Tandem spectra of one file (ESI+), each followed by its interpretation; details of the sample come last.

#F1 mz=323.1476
97.8912 (5), 123.0407 (6) <C5H8NaO2+>, 177.0891 (7) <C9H14NaO2+>, 191.0681 (5) <C9H12NaO3+>, 209.0784 (9) <C9H14NaO4+>, 222.8962 (5), 235.1303 (20) <C12H20NaO3+ (loss of C3H4O3)>, 265.1040 (42) <C12H18NaO5+ (loss of C3H6O)>, 323.1471 (100) <precursor>
-> C15H24NaO6+; most likely C15H24O6 as [M+Na]+. No structure assigned. Elutes at 440 s.

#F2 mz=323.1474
76.9090 (2), 116.0231 (3), 123.0413 (4) <C5H8NaO2+>, 177.0891 (8) <C9H14NaO2+>, 181.0016 (3), 191.0675 (3) <C9H12NaO3+>, 209.0792 (7) <C9H14NaO4+>, 219.0995 (4) <C11H16NaO3+>, 235.1304 (22) <C12H20NaO3+ (loss of C3H4O3)>, 265.1046 (44) <C12H18NaO5+ (loss of C3H6O)>, 277.1417 (5) <C14H22NaO4+ (loss of CH2O2)>, 323.1469 (100) <precursor>
-> C15H24NaO6+; most likely C15H24O6 as [M+Na]+. No structure assigned. Elutes at 482 s.

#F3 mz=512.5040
88.0758 (12) <C4H10NO+>, 102.0914 (10) <C5H12NO+>, 137.9886 (3), 150.9769 (3), 168.9615 (3), 228.2330 (5) <C14H30NO+>, 256.2637 (100) <C16H34NO+>, 274.2740 (9) <C16H36NO2+>, 283.2633 (97) <C18H35O2+>, 311.2938 (6) <C20H39O2+>, 512.5035 (91) <precursor>
-> Ion formula C32H66NO3+; adduct and structure open. Elutes at 471 s.

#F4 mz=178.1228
80.8905 (1), 91.0543 (16) <C7H7+ (loss of C4H9NO)>, 108.8870 (2), 119.0492 (52) <C8H7O+ (loss of C3H9N)>, 178.1225 (100) <precursor>
-> Ion formula C11H16NO+; adduct and structure open. Elutes at 463 s.

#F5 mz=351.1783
123.0418 (12) <C5H8NaO2+>, 235.0944 (22) <C11H16NaO4+>, 237.1100 (11) <C11H18NaO4+>, 293.1361 (74) <C14H22NaO5+ (loss of C3H6O)>, 295.2070 (8), 351.1782 (100) <precursor>
-> Ion formula C17H28NaO6+; adduct and structure open. Elutes at 495 s.

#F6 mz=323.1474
110.0225 (3), 123.0418 (8) <C5H8NaO2+>, 146.0414 (4), 176.0709 (3), 177.0883 (9) <C9H14NaO2+>, 209.0794 (6) <C9H14NaO4+>, 235.1305 (19) <C12H20NaO3+ (loss of C3H4O3)>, 265.1045 (37) <C12H18NaO5+ (loss of C3H6O)>, 277.1418 (5) <C14H22NaO4+ (loss of CH2O2)>, 323.1472 (100) <precursor>
-> C15H24NaO6+; most likely C15H24O6 as [M+Na]+. No structure assigned. Elutes at 477 s.

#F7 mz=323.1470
123.0413 (10) <C5H8NaO2+>, 177.0882 (8) <C9H14NaO2+>, 195.9304 (5), 235.1305 (17) <C12H20NaO3+ (loss of C3H4O3)>, 264.7536 (6), 265.1047 (42) <C12H18NaO5+ (loss of C3H6O)>, 265.1292 (6), 311.7192 (5), 323.1466 (100) <precursor>
-> C15H24NaO6+; most likely C15H24O6 as [M+Na]+. No structure assigned. Elutes at 451 s.

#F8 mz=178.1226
91.0542 (16) <C7H7+ (loss of C4H9NO)>, 119.0491 (56) <C8H7O+ (loss of C3H9N)>, 133.8263 (2), 141.8823 (1), 178.1224 (100) <precursor>
-> Ion formula C11H16NO+; adduct and structure open. Elutes at 425 s.

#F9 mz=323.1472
78.9210 (3), 80.0471 (2), 87.0188 (2), 91.9257 (3), 123.0418 (8) <C5H8NaO2+>, 177.0886 (6) <C9H14NaO2+>, 209.0794 (5) <C9H14NaO4+>, 223.0934 (4) <C10H16NaO4+>, 235.1302 (18) <C12H20NaO3+ (loss of C3H4O3)>, 265.1046 (42) <C12H18NaO5+ (loss of C3H6O)>, 304.8031 (3), 323.1470 (100) <precursor>
-> C15H24NaO6+; most likely C15H24O6 as [M+Na]+. No structure assigned. Elutes at 498 s.

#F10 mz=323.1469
123.0415 (7) <C5H8NaO2+>, 177.0886 (10) <C9H14NaO2+>, 209.0772 (5) <C9H14NaO4+>, 219.0991 (5) <C11H16NaO3+>, 235.1314 (20), 265.1044 (50) <C12H18NaO5+ (loss of C3H6O)>, 323.1465 (100) <precursor>
-> C15H24NaO6+; most likely C15H24O6 as [M+Na]+. No structure assigned. Elutes at 492 s.

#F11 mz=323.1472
123.0419 (11) <C5H8NaO2+>, 177.0881 (6) <C9H14NaO2+>, 193.1978 (4), 209.0771 (5) <C9H14NaO4+>, 235.1307 (19) <C12H20NaO3+ (loss of C3H4O3)>, 265.1051 (41) <C12H18NaO5+ (loss of C3H6O)>, 277.1418 (6) <C14H22NaO4+ (loss of CH2O2)>, 297.8567 (4), 323.1467 (100) <precursor>
-> C15H24NaO6+; most likely C15H24O6 as [M+Na]+. No structure assigned. Elutes at 472 s.

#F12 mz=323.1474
123.0413 (4) <C5H8NaO2+>, 177.0887 (7) <C9H14NaO2+>, 181.1008 (3) <C14H13+>, 209.0789 (7) <C9H14NaO4+>, 219.0994 (4) <C11H16NaO3+>, 235.1304 (26) <C12H20NaO3+ (loss of C3H4O3)>, 265.1053 (38), 265.1371 (4), 277.1407 (5) <C14H22NaO4+ (loss of CH2O2)>, 323.1467 (100) <precursor>
-> C15H24NaO6+; most likely C15H24O6 as [M+Na]+. No structure assigned. Elutes at 467 s.

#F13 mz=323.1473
116.0047 (5), 123.0418 (8) <C5H8NaO2+>, 177.1285 (4), 209.0800 (7) <C11H13O4+>, 235.1300 (15) <C12H20NaO3+ (loss of C3H4O3)>, 265.1052 (27) <C12H18NaO5+ (loss of C3H6O)>, 323.1466 (100) <precursor>
-> C15H24NaO6+; most likely C15H24O6 as [M+Na]+. No structure assigned. Elutes at 418 s.

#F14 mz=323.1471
174.0786 (6), 184.1980 (5), 195.0965 (7), 209.0788 (8) <C9H14NaO4+>, 223.2242 (6), 235.1303 (11) <C12H20NaO3+ (loss of C3H4O3)>, 265.1046 (37) <C12H18NaO5+ (loss of C3H6O)>, 323.1461 (100) <precursor>
-> C15H24NaO6+; most likely C15H24O6 as [M+Na]+. No structure assigned. Elutes at 434 s.

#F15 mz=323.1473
99.0141 (6), 177.0888 (7) <C9H14NaO2+>, 235.1306 (19) <C12H20NaO3+ (loss of C3H4O3)>, 265.1046 (50) <C12H18NaO5+ (loss of C3H6O)>, 277.1416 (6) <C14H22NaO4+ (loss of CH2O2)>, 316.6986 (6), 323.1470 (100) <precursor>
-> C15H24NaO6+; most likely C15H24O6 as [M+Na]+. No structure assigned. Elutes at 429 s.

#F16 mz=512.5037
76.0298 (4), 88.0759 (12) <C4H10NO+>, 102.0916 (9) <C5H12NO+>, 228.2335 (6) <C14H30NO+>, 256.2635 (96) <C16H34NO+>, 274.2736 (8) <C16H36NO2+>, 283.2633 (100) <C18H35O2+>, 311.2938 (8) <C20H39O2+>, 512.5032 (91) <precursor>
-> Ion formula C32H66NO3+; adduct and structure open. Elutes at 466 s.

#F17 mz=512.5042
79.0345 (4), 88.0758 (13) <C4H10NO+>, 102.0914 (11) <C5H12NO+>, 157.1790 (3), 228.2323 (9) <C14H30NO+>, 251.9815 (4), 256.2636 (97) <C16H34NO+>, 274.2740 (5) <C16H36NO2+>, 283.2633 (100) <C18H35O2+>, 311.2943 (15) <C20H39O2+>, 439.8835 (4), 439.9486 (4), 493.3546 (4), 512.5035 (86) <precursor>
-> Ion formula C32H66NO3+; adduct and structure open. Elutes at 482 s.

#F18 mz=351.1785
85.0384 (5), 123.0413 (13) <C5H8NaO2+>, 134.9511 (6), 235.0942 (18) <C11H16NaO4+>, 237.1107 (6), 291.1545 (8), 293.1362 (68) <C14H22NaO5+ (loss of C3H6O)>, 329.1545 (6), 351.1781 (100) <precursor>
-> C17H28NaO6+; most likely C17H28O6 as [M+Na]+. No structure assigned. Elutes at 473 s.
Possible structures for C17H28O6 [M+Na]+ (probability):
  CC(=O)OC1C2OC(C)(C)OC2CCC12OC(C)(C)OC2(C)C, p=8%
  CC(C)C=CC1(O)C(C2COC(C)(C)O2)OC2OC(C)(C)OC21, p=5%
  something else, p=87%

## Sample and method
Organism listed for the study: Homo sapiens
Instrument: Q Exactive
Material: surface swab
Extract: ethanol
Setting: house
Study: Homechem LCMS data
MassIVE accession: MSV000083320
